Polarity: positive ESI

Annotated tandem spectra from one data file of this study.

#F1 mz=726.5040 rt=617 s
{86.096, 66}[C5H12N+] {146.982, 149}[C2H5NaO4P+] {521.456, 27}[C33H61O4+] {543.438, 97}[C33H60NaO4+ loss of C5H14NO4P] {667.431, 189}[C35H65NaO8P+ loss of C3H9N] {726.504, 999}[C38H74NNaO8P+ (precursor)]
What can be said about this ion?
[M+Na]+ of PC 30:1, C38H74NO8P. Confidence 0.96.

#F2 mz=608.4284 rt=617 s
{71.085, 44}[C5H11+] {95.086, 52}[C7H11+] {467.409, 999}[C29H55O4+ loss of C2H8NO4P] {468.412, 51} {608.429, 182}[C31H63NO8P+ (precursor)]
Best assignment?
Lipid: PE 26:0 (C31H62NO8P, [M+H]+). Only the total of carbons and double bonds is known.

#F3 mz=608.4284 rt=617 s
{71.086, 46}[C5H11+] {95.086, 53}[C7H11+] {467.409, 999}[C29H55O4+ loss of C2H8NO4P] {468.412, 46} {608.428, 186}[C31H63NO8P+ (precursor)]
Which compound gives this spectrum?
PE 26:0, C31H62NO8P, [M+H]+; phosphatidylethanolamine by its class-specific fragments. Only the total of carbons and double bonds is known.

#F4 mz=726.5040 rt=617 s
{86.098, 59} {95.086, 18}[C7H11+] {146.982, 139}[C2H5NaO4P+] {521.456, 27}[C33H61O4+] {543.438, 98}[C33H60NaO4+ loss of C5H14NO4P] {667.430, 193}[C35H65NaO8P+ loss of C3H9N] {668.434, 17} {726.504, 999}[C38H74NNaO8P+ (precursor)]
Which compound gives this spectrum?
[M+Na]+ of PC 30:1, C38H74NO8P. Confidence 0.96.

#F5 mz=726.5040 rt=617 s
{86.096, 66}[C5H12N+] {146.982, 149}[C2H5NaO4P+] {543.438, 98}[C33H60NaO4+ loss of C5H14NO4P] {667.430, 202}[C35H65NaO8P+ loss of C3H9N] {726.503, 999}[C38H74NNaO8P+ (precursor)]
Identity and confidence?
[M+Na]+ of PC 30:1, C38H74NO8P. Confidence 0.95.

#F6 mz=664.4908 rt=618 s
{95.085, 54}[C7H11+] {495.441, 61}[C31H59O4+ loss of C4H12NO4P] {523.472, 999}[C33H63O4+ loss of C2H8NO4P] {524.475, 74} {608.394, 60}
Identity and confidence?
phosphatidylethanolamine; PE 30:0; C35H70NO8P; [M+H]+. Sum composition; the individual chains are not resolved.

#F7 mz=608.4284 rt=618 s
{67.054, 65}[C5H7+] {71.086, 107}[C5H11+] {81.070, 64}[C6H9+] {85.101, 57}[C6H13+] {95.085, 110}[C7H11+] {109.101, 41}[C8H13+] {467.409, 999}[C29H55O4+ loss of C2H8NO4P] {468.412, 47}
Best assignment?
PE 26:0, C31H62NO8P, [M+H]+; phosphatidylethanolamine by its class-specific fragments.

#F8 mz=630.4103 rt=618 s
{70.046, 49} {120.966, 170} {164.008, 307}[C2H8NNaO4P+] {467.409, 85}[C29H55O4+ loss of C2H7NNaO4P] {489.391, 106}[C29H54NaO4+ loss of C2H8NO4P] {587.368, 185}[C29H57NaO8P+ loss of C2H5N] {630.410, 999}[C31H62NNaO8P+ (precursor)]
Best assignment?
Ion C31H62NNaO8P+, likely [M+Na]+ of C31H62NO8P; structure open. Likely class: Glycerophospholipids. Confidence 0.98.

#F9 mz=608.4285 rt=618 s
{71.086, 44}[C5H11+] {95.086, 54}[C7H11+] {467.409, 999}[C29H55O4+ loss of C2H8NO4P] {468.412, 46} {608.430, 191}[C31H63NO8P+ (precursor)]
Annotation?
PE 26:0, C31H62NO8P, [M+H]+; phosphatidylethanolamine by its class-specific fragments.

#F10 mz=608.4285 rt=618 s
{71.086, 49}[C5H11+] {95.085, 55}[C7H11+] {467.409, 999}[C29H55O4+ loss of C2H8NO4P] {468.413, 54} {608.430, 185}[C31H63NO8P+ (precursor)]
What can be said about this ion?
Composition C31H63NO8P+; not identified further. Likely class: Glycerophospholipids. Confidence 1.00.

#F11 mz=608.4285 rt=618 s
{95.086, 54}[C7H11+] {467.410, 999}[C29H55O4+ loss of C2H8NO4P] {468.413, 54} {608.428, 166}[C31H63NO8P+ (precursor)]
What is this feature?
Composition C31H63NO8P+; not identified further. Likely class: Glycerophospholipids. Confidence 1.00.

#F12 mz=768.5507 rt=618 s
{120.966, 108} {164.008, 169}[C2H8NNaO4P+] {627.532, 84}[C39H72NaO4+ loss of C2H8NO4P] {725.508, 114}[C39H75NaO8P+ loss of C2H5N] {768.551, 999}[C41H80NNaO8P+ (precursor)]
Annotation?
[M+Na]+ of PE 36:1, C41H80NO8P. Confidence 0.95.

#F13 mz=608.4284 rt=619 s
{67.054, 49}[C5H7+] {71.086, 108}[C5H11+] {81.070, 67}[C6H9+] {85.101, 55}[C6H13+] {95.085, 119}[C7H11+] {109.101, 43}[C8H13+] {467.409, 999}[C29H55O4+ loss of C2H8NO4P] {468.413, 48}
What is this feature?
PE 26:0, C31H62NO8P, [M+H]+; phosphatidylethanolamine by its class-specific fragments.

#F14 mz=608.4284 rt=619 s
{95.085, 50}[C7H11+] {467.409, 999}[C29H55O4+ loss of C2H8NO4P] {468.412, 45} {608.429, 200}[C31H63NO8P+ (precursor)]
Identity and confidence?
[M+H]+ of PE 26:0, C31H62NO8P (rule-based lipid annotation). Only the total of carbons and double bonds is known.

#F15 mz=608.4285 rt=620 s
{95.085, 54}[C7H11+] {467.409, 999}[C29H55O4+ loss of C2H8NO4P] {468.413, 45} {608.428, 184}[C31H63NO8P+ (precursor)]
What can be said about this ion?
PE 26:0, C31H62NO8P, [M+H]+; phosphatidylethanolamine by its class-specific fragments. Only the total of carbons and double bonds is known.

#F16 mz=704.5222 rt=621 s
{86.096, 68}[C5H12N+] {184.073, 999}[C5H15NO4P+] {704.522, 726}[C38H75NO8P+ (precursor)]
Best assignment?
Ion C38H75NO8P+, likely [M+H]+ of C38H74NO8P; structure open. Likely class: Glycerophospholipids. Confidence 0.97.

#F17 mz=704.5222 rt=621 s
{86.096, 70}[C5H12N+] {184.073, 999}[C5H15NO4P+] {704.521, 758}[C38H75NO8P+ (precursor)]
What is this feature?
Ion C38H75NO8P+, likely [M+H]+ of C38H74NO8P; structure open. Confidence 0.97.
